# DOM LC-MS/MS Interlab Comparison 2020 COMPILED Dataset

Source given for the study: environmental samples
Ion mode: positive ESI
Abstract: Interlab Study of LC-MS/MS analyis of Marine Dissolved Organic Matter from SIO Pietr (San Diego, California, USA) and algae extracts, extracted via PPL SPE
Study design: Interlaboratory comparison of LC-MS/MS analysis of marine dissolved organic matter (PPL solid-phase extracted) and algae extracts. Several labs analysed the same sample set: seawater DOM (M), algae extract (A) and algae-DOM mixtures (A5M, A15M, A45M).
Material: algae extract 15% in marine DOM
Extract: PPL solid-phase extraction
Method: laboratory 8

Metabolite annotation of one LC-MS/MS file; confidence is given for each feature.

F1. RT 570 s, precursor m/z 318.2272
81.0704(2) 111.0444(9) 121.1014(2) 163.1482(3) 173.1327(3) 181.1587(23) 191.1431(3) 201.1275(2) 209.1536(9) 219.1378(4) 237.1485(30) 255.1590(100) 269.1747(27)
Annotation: Composition C16H32NO5+; not identified further.
Peaks: 111.0444 = C6H7O2+; 181.1587 = C12H21O+; 209.1536 = C13H21O2+; 219.1378 = C14H19O2+ loss of C2H13NO3; 237.1485 = C14H21O3+ loss of C2H11NO2; 255.1590 = C14H23O4+ loss of C2H9NO; 269.1747 = C15H25O4+ loss of CH7NO

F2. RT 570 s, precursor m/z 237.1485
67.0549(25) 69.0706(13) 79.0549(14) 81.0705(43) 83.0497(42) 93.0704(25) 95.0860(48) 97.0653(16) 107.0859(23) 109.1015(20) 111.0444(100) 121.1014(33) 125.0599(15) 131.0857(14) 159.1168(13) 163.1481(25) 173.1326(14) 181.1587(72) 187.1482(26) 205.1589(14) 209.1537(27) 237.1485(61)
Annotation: Composition C14H21O3+; not identified further.
Peaks: 67.0549 = C5H7+; 69.0706 = C5H9+; 79.0549 = C6H7+; 81.0705 = C6H9+; 83.0497 = C5H7O+; 93.0704 = C7H9+; 95.0860 = C7H11+; 97.0653 = C6H9O+; 107.0859 = C8H11+; 109.1015 = C8H13+; 111.0444 = C6H7O2+; 121.1014 = C9H13+; 125.0599 = C7H9O2+; 131.0857 = C10H11+; 159.1168 = C12H15+ loss of C2H6O3; 163.1481 = C12H19+ loss of C2H2O3; 173.1326 = C13H17+ loss of CH2O2 + H2O; 181.1587 = C12H21O+ loss of C2O2; 209.1537 = C13H21O2+ loss of CO; 237.1485 = C14H21O3+ precursor

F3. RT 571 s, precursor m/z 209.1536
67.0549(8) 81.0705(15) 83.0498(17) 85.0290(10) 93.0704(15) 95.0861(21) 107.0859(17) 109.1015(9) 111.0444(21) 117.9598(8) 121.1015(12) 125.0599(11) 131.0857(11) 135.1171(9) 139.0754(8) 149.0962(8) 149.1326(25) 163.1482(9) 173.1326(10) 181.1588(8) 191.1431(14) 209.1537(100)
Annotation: Composition C13H21O2+; not identified further.
Peaks: 67.0549 = C5H7+; 81.0705 = C6H9+; 83.0498 = C5H7O+; 85.0290 = C4H5O2+; 93.0704 = C7H9+; 95.0861 = C7H11+; 107.0859 = C8H11+; 109.1015 = C8H13+; 111.0444 = C6H7O2+ loss of C7H14; 121.1015 = C9H13+ loss of C4H8O2; 125.0599 = C7H9O2+ loss of C6H12; 131.0857 = C10H11+ loss of C3H10O2; 135.1171 = C10H15+ loss of C3H6O2; 139.0754 = C8H11O2+ loss of C5H10; 149.0962 = C10H13O+ loss of C3H8O; 149.1326 = C11H17+ loss of C2H4O2; 163.1482 = C12H19+ loss of CH2O2; 173.1326 = C13H17+ loss of 2 H2O; 181.1588 = C12H21O+ loss of CO; 191.1431 = C13H19O+ loss of H2O; 209.1537 = C13H21O2+ precursor

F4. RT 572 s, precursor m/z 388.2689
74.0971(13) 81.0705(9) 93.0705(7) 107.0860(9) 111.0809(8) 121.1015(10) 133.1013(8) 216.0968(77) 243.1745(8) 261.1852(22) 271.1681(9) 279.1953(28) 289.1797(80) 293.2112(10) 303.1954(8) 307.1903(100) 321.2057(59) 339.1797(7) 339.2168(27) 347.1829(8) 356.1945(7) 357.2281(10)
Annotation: Likely formula C20H34O6 ([M+NH4]+, ion C20H38NO6+).
Peaks: 81.0705 = C6H9+; 93.0705 = C7H9+; 107.0860 = C8H11+; 111.0809 = C7H11O+; 121.1015 = C9H13+; 133.1013 = C10H13+; 243.1745 = C17H23O+; 261.1852 = C17H25O2+; 279.1953 = C17H27O3+; 289.1797 = C18H25O3+ loss of C2H13NO3; 293.2112 = C18H29O3+ loss of C2H9NO3; 303.1954 = C19H27O3+ loss of CH11NO3; 307.1903 = C18H27O4+ loss of C2H11NO2; 321.2057 = C19H29O4+ loss of CH9NO2; 339.2168 = C19H31O5+ loss of CH7NO; 357.2281 = C19H33O6+ loss of CH5N

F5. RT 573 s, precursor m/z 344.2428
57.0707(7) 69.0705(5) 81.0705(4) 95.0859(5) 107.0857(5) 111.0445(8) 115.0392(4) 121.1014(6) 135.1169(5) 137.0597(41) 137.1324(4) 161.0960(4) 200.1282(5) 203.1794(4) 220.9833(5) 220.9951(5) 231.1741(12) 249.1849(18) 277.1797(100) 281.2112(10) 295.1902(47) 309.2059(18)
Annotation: Composition C18H34NO5+; not identified further.
Peaks: 57.0707 = C4H9+; 69.0705 = C5H9+; 81.0705 = C6H9+; 95.0859 = C7H11+; 107.0857 = C8H11+; 111.0445 = C6H7O2+; 115.0392 = C5H7O3+; 121.1014 = C9H13+; 135.1169 = C10H15+; 137.0597 = C8H9O2+; 200.1282 = C10H18NO3+; 203.1794 = C15H23+; 231.1741 = C16H23O+; 249.1849 = C16H25O2+ loss of C2H9NO3; 277.1797 = C17H25O3+ loss of CH9NO2; 281.2112 = C17H29O3+ loss of CH5NO2; 295.1902 = C17H27O4+ loss of CH7NO; 309.2059 = C18H29O4+ loss of H2O + NH3

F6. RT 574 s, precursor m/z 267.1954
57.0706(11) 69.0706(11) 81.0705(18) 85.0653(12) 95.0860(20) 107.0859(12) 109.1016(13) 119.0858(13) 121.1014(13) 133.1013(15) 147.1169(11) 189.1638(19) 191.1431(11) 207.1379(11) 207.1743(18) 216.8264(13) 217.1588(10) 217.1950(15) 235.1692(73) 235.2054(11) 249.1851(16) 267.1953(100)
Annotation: Composition C16H27O3+; not identified further.
Peaks: 57.0706 = C4H9+; 69.0706 = C5H9+; 81.0705 = C6H9+; 85.0653 = C5H9O+; 95.0860 = C7H11+; 107.0859 = C8H11+; 109.1016 = C8H13+; 119.0858 = C9H11+; 121.1014 = C9H13+; 133.1013 = C10H13+; 147.1169 = C11H15+; 189.1638 = C14H21+ loss of C2H6O3; 191.1431 = C13H19O+ loss of C3H8O2; 207.1379 = C13H19O2+ loss of C3H8O; 207.1743 = C14H23O+ loss of C2H4O2; 217.1588 = C15H21O+ loss of CH6O2; 235.1692 = C15H23O2+ loss of CH4O; 249.1851 = C16H25O2+ loss of H2O; 267.1953 = C16H27O3+ precursor

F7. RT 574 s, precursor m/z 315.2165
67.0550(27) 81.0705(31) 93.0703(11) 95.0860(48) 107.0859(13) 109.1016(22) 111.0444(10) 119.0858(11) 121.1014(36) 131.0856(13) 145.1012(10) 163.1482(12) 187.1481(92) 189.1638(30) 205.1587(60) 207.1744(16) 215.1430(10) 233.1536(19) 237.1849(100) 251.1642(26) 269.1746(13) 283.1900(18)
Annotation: Likely formula C17H30O5 ([M+H]+, ion C17H31O5+).
Peaks: 67.0550 = C5H7+; 81.0705 = C6H9+; 93.0703 = C7H9+; 95.0860 = C7H11+; 107.0859 = C8H11+; 109.1016 = C8H13+; 111.0444 = C6H7O2+; 119.0858 = C9H11+; 121.1014 = C9H13+; 131.0856 = C10H11+; 145.1012 = C11H13+; 163.1482 = C12H19+; 187.1481 = C14H19+; 189.1638 = C14H21+; 205.1587 = C14H21O+; 207.1744 = C14H23O+; 215.1430 = C15H19O+; 233.1536 = C15H21O2+ loss of C2H10O3; 237.1849 = C15H25O2+ loss of C2H6O3; 251.1642 = C15H23O3+ loss of C2H8O2; 269.1746 = C15H25O4+ loss of C2H6O; 283.1900 = C16H27O4+ loss of CH4O

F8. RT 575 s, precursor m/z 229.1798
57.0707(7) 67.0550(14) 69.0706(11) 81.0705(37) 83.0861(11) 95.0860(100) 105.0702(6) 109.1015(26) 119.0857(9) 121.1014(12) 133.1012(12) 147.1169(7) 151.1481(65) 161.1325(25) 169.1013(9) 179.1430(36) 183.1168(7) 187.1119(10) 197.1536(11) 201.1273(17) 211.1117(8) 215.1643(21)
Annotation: Likely formula C13H24O3 ([M+H]+, ion C13H25O3+).
Peaks: 57.0707 = C4H9+; 67.0550 = C5H7+; 69.0706 = C5H9+; 81.0705 = C6H9+; 83.0861 = C6H11+; 95.0860 = C7H11+; 105.0702 = C8H9+; 109.1015 = C8H13+; 119.0857 = C9H11+; 121.1014 = C9H13+; 133.1012 = C10H13+ loss of C3H12O3; 147.1169 = C11H15+ loss of C2H10O3; 151.1481 = C11H19+ loss of C2H6O3; 161.1325 = C12H17+ loss of CH8O3; 179.1430 = C12H19O+ loss of CH6O2; 197.1536 = C12H21O2+ loss of CH4O; 215.1643 = C12H23O3+ loss of CH2

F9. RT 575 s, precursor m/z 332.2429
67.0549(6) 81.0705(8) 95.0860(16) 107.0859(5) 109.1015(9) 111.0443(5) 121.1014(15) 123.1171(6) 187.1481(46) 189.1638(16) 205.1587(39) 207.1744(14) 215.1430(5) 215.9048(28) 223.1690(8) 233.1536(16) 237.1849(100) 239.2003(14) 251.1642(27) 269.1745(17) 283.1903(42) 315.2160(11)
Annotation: Composition C17H34NO5+; not identified further.
Peaks: 67.0549 = C5H7+; 81.0705 = C6H9+; 95.0860 = C7H11+; 107.0859 = C8H11+; 109.1015 = C8H13+; 111.0443 = C6H7O2+; 121.1014 = C9H13+; 123.1171 = C9H15+; 187.1481 = C14H19+; 189.1638 = C14H21+; 205.1587 = C14H21O+; 207.1744 = C14H23O+; 215.1430 = C15H19O+; 223.1690 = C14H23O2+; 233.1536 = C15H21O2+ loss of C2H13NO3; 237.1849 = C15H25O2+ loss of C2H9NO3; 239.2003 = C15H27O2+ loss of C2H7NO3; 251.1642 = C15H23O3+ loss of C2H11NO2; 269.1745 = C15H25O4+ loss of C2H9NO; 283.1903 = C16H27O4+ loss of CH7NO

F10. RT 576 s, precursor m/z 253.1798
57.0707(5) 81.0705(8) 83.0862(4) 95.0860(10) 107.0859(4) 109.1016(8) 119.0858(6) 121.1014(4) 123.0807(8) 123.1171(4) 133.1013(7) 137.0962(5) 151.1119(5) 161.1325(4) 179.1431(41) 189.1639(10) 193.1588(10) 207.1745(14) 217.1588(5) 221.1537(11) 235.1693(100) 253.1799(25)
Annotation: Composition C15H25O3+; not identified further.
Peaks: 57.0707 = C4H9+; 81.0705 = C6H9+; 83.0862 = C6H11+; 95.0860 = C7H11+; 107.0859 = C8H11+; 109.1016 = C8H13+; 119.0858 = C9H11+; 121.1014 = C9H13+; 123.0807 = C8H11O+; 123.1171 = C9H15+; 133.1013 = C10H13+; 137.0962 = C9H13O+; 151.1119 = C10H15O+; 161.1325 = C12H17+ loss of C3H8O3; 179.1431 = C12H19O+ loss of C3H6O2; 189.1639 = C14H21+ loss of CH2O2 + H2O; 193.1588 = C13H21O+ loss of C2H4O2; 207.1745 = C14H23O+ loss of CH2O2; 217.1588 = C15H21O+ loss of 2 H2O; 221.1537 = C14H21O2+ loss of CH4O; 235.1693 = C15H23O2+ loss of H2O; 253.1799 = C15H25O3+ precursor

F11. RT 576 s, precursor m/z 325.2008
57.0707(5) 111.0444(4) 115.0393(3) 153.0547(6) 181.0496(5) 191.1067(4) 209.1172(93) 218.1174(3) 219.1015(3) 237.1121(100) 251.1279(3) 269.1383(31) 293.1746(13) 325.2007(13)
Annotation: Best ion formula, uncertain: C18H29O5+.
Peaks: 57.0707 = C4H9+; 153.0547 = C8H9O3+; 181.0496 = C9H9O4+; 209.1172 = C12H17O3+; 237.1121 = C13H17O4+ loss of C5H12O; 269.1383 = C14H21O5+ loss of C4H8; 293.1746 = C17H25O4+ loss of CH4O; 325.2007 = C18H29O5+ precursor

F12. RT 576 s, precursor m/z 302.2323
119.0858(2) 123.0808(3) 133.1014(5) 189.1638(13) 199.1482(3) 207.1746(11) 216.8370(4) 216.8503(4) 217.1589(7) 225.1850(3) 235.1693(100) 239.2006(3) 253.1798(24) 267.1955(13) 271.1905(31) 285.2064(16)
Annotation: Composition C16H32NO4+; not identified further.
Peaks: 133.1014 = C10H13+; 189.1638 = C14H21+; 207.1746 = C14H23O+ loss of C2H9NO3; 217.1589 = C15H21O+ loss of CH11NO3; 235.1693 = C15H23O2+ loss of CH9NO2; 253.1798 = C15H25O3+ loss of CH7NO; 267.1955 = C16H27O3+ loss of H2O + NH3; 271.1905 = C15H27O4+ loss of CH5N; 285.2064 = C16H29O4+ loss of NH3

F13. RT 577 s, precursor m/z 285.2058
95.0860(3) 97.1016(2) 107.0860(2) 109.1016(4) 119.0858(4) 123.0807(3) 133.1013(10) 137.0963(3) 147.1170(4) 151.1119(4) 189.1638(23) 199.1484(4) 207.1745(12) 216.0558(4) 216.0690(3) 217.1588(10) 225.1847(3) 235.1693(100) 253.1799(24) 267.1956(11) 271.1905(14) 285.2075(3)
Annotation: Composition C16H29O4+; not identified further.
Peaks: 109.1016 = C8H13+; 119.0858 = C9H11+; 133.1013 = C10H13+; 189.1638 = C14H21+ loss of C2H8O4; 199.1484 = C15H19+ loss of CH10O4; 207.1745 = C14H23O+ loss of C2H6O3; 217.1588 = C15H21O+ loss of CH8O3; 235.1693 = C15H23O2+ loss of CH6O2; 253.1799 = C15H25O3+ loss of CH4O; 267.1956 = C16H27O3+ loss of H2O; 271.1905 = C15H27O4+ loss of CH2; 285.2075 = C16H29O4+ precursor

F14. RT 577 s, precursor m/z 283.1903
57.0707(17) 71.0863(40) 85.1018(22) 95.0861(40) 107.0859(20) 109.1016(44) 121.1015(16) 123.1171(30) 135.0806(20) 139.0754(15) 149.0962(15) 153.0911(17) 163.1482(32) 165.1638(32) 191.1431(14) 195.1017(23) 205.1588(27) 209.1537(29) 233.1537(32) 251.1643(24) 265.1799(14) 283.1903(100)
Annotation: Composition C16H27O4+; not identified further.
Peaks: 57.0707 = C4H9+; 71.0863 = C5H11+; 85.1018 = C6H13+; 95.0861 = C7H11+; 107.0859 = C8H11+; 109.1016 = C8H13+; 121.1015 = C9H13+; 123.1171 = C9H15+; 135.0806 = C9H11O+; 139.0754 = C8H11O2+; 149.0962 = C10H13O+; 153.0911 = C9H13O2+; 163.1482 = C12H19+; 165.1638 = C12H21+; 191.1431 = C13H19O+ loss of C3H8O3; 195.1017 = C11H15O3+ loss of C5H12O; 205.1588 = C14H21O+ loss of C2H6O3; 209.1537 = C13H21O2+ loss of C3H6O2; 233.1537 = C15H21O2+ loss of CH6O2; 251.1643 = C15H23O3+ loss of CH4O; 265.1799 = C16H25O3+ loss of H2O; 283.1903 = C16H27O4+ precursor

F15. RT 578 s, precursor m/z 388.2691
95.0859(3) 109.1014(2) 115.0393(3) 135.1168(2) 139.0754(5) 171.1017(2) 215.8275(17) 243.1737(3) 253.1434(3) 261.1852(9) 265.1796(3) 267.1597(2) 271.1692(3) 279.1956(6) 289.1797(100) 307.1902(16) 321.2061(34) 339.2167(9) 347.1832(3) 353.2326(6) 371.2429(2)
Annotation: Likely formula C20H34O6 ([M+NH4]+, ion C20H38NO6+).
Peaks: 139.0754 = C8H11O2+; 261.1852 = C17H25O2+; 279.1956 = C17H27O3+; 289.1797 = C18H25O3+ loss of C2H13NO3; 307.1902 = C18H27O4+ loss of C2H11NO2; 321.2061 = C19H29O4+ loss of CH9NO2; 339.2167 = C19H31O5+ loss of CH7NO; 353.2326 = C20H33O5+ loss of H2O + NH3

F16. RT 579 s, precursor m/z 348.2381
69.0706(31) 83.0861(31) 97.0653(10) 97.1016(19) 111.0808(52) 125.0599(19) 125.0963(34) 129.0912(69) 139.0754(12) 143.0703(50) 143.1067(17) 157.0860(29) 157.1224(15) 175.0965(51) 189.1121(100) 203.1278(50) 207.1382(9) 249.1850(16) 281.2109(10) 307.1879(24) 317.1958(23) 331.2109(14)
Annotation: Likely formula C17H30O6 ([M+NH4]+, ion C17H34NO6+).
Peaks: 69.0706 = C5H9+; 83.0861 = C6H11+; 97.0653 = C6H9O+; 97.1016 = C7H13+; 111.0808 = C7H11O+; 125.0599 = C7H9O2+; 125.0963 = C8H13O+; 129.0912 = C7H13O2+; 139.0754 = C8H11O2+; 143.0703 = C7H11O3+; 143.1067 = C8H15O2+; 157.0860 = C8H13O3+; 157.1224 = C9H17O2+; 175.0965 = C8H15O4+; 189.1121 = C9H17O4+; 203.1278 = C10H19O4+; 249.1850 = C16H25O2+ loss of CH9NO4; 317.1958 = C16H29O6+ loss of CH5N

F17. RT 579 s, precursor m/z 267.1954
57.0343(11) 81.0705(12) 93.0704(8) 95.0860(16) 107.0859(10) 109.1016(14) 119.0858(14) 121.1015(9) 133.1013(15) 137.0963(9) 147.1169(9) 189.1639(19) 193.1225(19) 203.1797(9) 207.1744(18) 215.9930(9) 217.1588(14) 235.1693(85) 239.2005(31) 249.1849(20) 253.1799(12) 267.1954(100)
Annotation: Composition C16H27O3+; not identified further.
Peaks: 57.0343 = C3H5O+; 81.0705 = C6H9+; 93.0704 = C7H9+; 95.0860 = C7H11+; 107.0859 = C8H11+; 109.1016 = C8H13+; 119.0858 = C9H11+; 121.1015 = C9H13+; 133.1013 = C10H13+; 137.0963 = C9H13O+; 147.1169 = C11H15+; 189.1639 = C14H21+ loss of C2H6O3; 193.1225 = C12H17O2+ loss of C4H10O; 203.1797 = C15H23+ loss of CH2O2 + H2O; 207.1744 = C14H23O+ loss of C2H4O2; 217.1588 = C15H21O+ loss of CH6O2; 235.1693 = C15H23O2+ loss of CH4O; 239.2005 = C15H27O2+ loss of CO; 249.1849 = C16H25O2+ loss of H2O; 253.1799 = C15H25O3+ loss of CH2; 267.1954 = C16H27O3+ precursor

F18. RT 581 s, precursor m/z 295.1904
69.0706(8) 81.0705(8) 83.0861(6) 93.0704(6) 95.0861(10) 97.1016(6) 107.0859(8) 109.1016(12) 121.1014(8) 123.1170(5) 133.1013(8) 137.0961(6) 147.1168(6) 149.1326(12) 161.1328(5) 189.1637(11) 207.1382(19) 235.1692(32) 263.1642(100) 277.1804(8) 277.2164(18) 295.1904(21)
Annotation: Likely formula C17H26O4 ([M+H]+, ion C17H27O4+).
Peaks: 69.0706 = C5H9+; 81.0705 = C6H9+; 83.0861 = C6H11+; 93.0704 = C7H9+; 95.0861 = C7H11+; 97.1016 = C7H13+; 107.0859 = C8H11+; 109.1016 = C8H13+; 121.1014 = C9H13+; 123.1170 = C9H15+; 133.1013 = C10H13+; 137.0961 = C9H13O+; 147.1168 = C11H15+; 149.1326 = C11H17+; 161.1328 = C12H17+; 189.1637 = C14H21+; 207.1382 = C13H19O2+ loss of C4H8O2; 235.1692 = C15H23O2+ loss of C2H4O2; 263.1642 = C16H23O3+ loss of CH4O; 277.1804 = C17H25O3+ loss of H2O; 295.1904 = C17H27O4+ precursor

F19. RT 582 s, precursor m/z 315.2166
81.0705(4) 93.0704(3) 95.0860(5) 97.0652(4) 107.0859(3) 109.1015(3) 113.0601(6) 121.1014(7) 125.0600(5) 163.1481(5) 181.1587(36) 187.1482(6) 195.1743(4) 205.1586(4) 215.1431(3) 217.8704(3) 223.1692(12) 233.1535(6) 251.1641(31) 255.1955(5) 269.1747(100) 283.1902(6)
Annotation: Likely formula C17H30O5 ([M+H]+, ion C17H31O5+).
Peaks: 95.0860 = C7H11+; 97.0652 = C6H9O+; 113.0601 = C6H9O2+; 121.1014 = C9H13+; 125.0600 = C7H9O2+; 163.1481 = C12H19+; 181.1587 = C12H21O+; 187.1482 = C14H19+; 223.1692 = C14H23O2+ loss of C3H8O3; 233.1535 = C15H21O2+ loss of C2H10O3; 251.1641 = C15H23O3+ loss of C2H8O2; 255.1955 = C15H27O3+ loss of C2H4O2; 269.1747 = C15H25O4+ loss of C2H6O; 283.1902 = C16H27O4+ loss of CH4O

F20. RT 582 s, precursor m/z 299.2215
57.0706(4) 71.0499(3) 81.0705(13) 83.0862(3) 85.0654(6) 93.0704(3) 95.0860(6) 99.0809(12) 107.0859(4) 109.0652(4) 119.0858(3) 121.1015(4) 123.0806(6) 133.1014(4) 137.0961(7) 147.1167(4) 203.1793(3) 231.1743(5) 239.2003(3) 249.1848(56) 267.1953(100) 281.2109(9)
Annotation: Likely formula C17H30O4 ([M+H]+, ion C17H31O4+).
Peaks: 81.0705 = C6H9+; 85.0654 = C5H9O+; 95.0860 = C7H11+; 99.0809 = C6H11O+; 107.0859 = C8H11+; 121.1015 = C9H13+; 123.0806 = C8H11O+; 137.0961 = C9H13O+; 231.1743 = C16H23O+ loss of CH8O3; 249.1848 = C16H25O2+ loss of CH6O2; 267.1953 = C16H27O3+ loss of CH4O; 281.2109 = C17H29O3+ loss of H2O

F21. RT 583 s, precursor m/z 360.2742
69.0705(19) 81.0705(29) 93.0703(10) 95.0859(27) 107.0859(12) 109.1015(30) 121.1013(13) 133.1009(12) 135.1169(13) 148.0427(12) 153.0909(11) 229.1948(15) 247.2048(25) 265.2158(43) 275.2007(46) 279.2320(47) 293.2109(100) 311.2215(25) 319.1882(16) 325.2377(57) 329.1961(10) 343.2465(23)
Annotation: Composition C19H38NO5+; not identified further.
Peaks: 69.0705 = C5H9+; 81.0705 = C6H9+; 93.0703 = C7H9+; 95.0859 = C7H11+; 107.0859 = C8H11+; 109.1015 = C8H13+; 121.1013 = C9H13+; 133.1009 = C10H13+; 135.1169 = C10H15+; 153.0909 = C9H13O2+; 229.1948 = C17H25+; 275.2007 = C18H27O2+ loss of CH11NO3; 279.2320 = C18H31O2+ loss of CH7NO3; 293.2109 = C18H29O3+ loss of CH9NO2; 311.2215 = C18H31O4+ loss of CH7NO; 325.2377 = C19H33O4+ loss of H2O + NH3

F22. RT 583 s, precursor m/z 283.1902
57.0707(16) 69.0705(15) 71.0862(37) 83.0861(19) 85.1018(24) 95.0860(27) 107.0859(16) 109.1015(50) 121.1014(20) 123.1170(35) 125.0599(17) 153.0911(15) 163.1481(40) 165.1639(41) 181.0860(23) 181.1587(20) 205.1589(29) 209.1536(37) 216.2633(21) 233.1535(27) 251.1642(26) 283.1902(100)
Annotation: Best ion formula, uncertain: C16H27O4+.
Peaks: 57.0707 = C4H9+; 69.0705 = C5H9+; 71.0862 = C5H11+; 83.0861 = C6H11+; 85.1018 = C6H13+; 95.0860 = C7H11+; 107.0859 = C8H11+; 109.1015 = C8H13+; 121.1014 = C9H13+; 123.1170 = C9H15+; 125.0599 = C7H9O2+; 153.0911 = C9H13O2+; 163.1481 = C12H19+; 165.1639 = C12H21+; 181.0860 = C10H13O3+; 181.1587 = C12H21O+; 205.1589 = C14H21O+ loss of C2H6O3; 209.1536 = C13H21O2+ loss of C3H6O2; 233.1535 = C15H21O2+ loss of CH6O2; 251.1642 = C15H23O3+ loss of CH4O; 283.1902 = C16H27O4+ precursor

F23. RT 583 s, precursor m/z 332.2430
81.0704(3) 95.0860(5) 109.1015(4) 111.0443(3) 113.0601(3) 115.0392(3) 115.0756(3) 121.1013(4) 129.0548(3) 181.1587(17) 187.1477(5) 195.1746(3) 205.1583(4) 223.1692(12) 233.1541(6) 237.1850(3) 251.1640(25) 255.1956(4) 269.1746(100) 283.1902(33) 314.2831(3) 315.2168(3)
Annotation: Composition C17H34NO5+; not identified further.
Peaks: 95.0860 = C7H11+; 121.1013 = C9H13+; 181.1587 = C12H21O+; 187.1477 = C14H19+; 205.1583 = C14H21O+; 223.1692 = C14H23O2+; 233.1541 = C15H21O2+ loss of C2H13NO3; 251.1640 = C15H23O3+ loss of C2H11NO2; 255.1956 = C15H27O3+ loss of C2H7NO2; 269.1746 = C15H25O4+ loss of C2H9NO; 283.1902 = C16H27O4+ loss of CH7NO

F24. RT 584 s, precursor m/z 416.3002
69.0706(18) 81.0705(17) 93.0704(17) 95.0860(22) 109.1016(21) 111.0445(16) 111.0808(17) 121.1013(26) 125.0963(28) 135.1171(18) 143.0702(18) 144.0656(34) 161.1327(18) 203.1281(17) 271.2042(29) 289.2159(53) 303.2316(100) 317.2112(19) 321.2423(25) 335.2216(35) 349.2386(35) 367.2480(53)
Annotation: Composition C22H42NO6+; not identified further.
Peaks: 69.0706 = C5H9+; 81.0705 = C6H9+; 93.0704 = C7H9+; 95.0860 = C7H11+; 109.1016 = C8H13+; 111.0445 = C6H7O2+; 111.0808 = C7H11O+; 121.1013 = C9H13+; 125.0963 = C8H13O+; 135.1171 = C10H15+; 143.0702 = C7H11O3+; 161.1327 = C12H17+; 203.1281 = C10H19O4+; 289.2159 = C19H29O2+; 303.2316 = C20H31O2+; 317.2112 = C20H29O3+ loss of C2H13NO3; 321.2423 = C20H33O3+ loss of C2H9NO3; 335.2216 = C20H31O4+ loss of C2H11NO2; 349.2386 = C21H33O4+ loss of CH9NO2; 367.2480 = C21H35O5+ loss of CH7NO

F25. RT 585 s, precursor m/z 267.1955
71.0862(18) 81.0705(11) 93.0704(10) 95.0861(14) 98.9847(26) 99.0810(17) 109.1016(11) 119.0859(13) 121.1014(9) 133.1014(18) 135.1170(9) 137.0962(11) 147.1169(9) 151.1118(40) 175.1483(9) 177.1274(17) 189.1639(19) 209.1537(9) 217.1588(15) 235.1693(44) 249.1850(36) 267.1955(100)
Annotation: Composition C16H27O3+; not identified further.
Peaks: 71.0862 = C5H11+; 81.0705 = C6H9+; 93.0704 = C7H9+; 95.0861 = C7H11+; 99.0810 = C6H11O+; 109.1016 = C8H13+; 119.0859 = C9H11+; 121.1014 = C9H13+; 133.1014 = C10H13+; 135.1170 = C10H15+; 137.0962 = C9H13O+; 147.1169 = C11H15+; 151.1118 = C10H15O+; 175.1483 = C13H19+ loss of C3H8O3; 177.1274 = C12H17O+ loss of C4H10O2; 189.1639 = C14H21+ loss of C2H6O3; 209.1537 = C13H21O2+ loss of C3H6O; 217.1588 = C15H21O+ loss of CH6O2; 235.1693 = C15H23O2+ loss of CH4O; 249.1850 = C16H25O2+ loss of H2O; 267.1955 = C16H27O3+ precursor
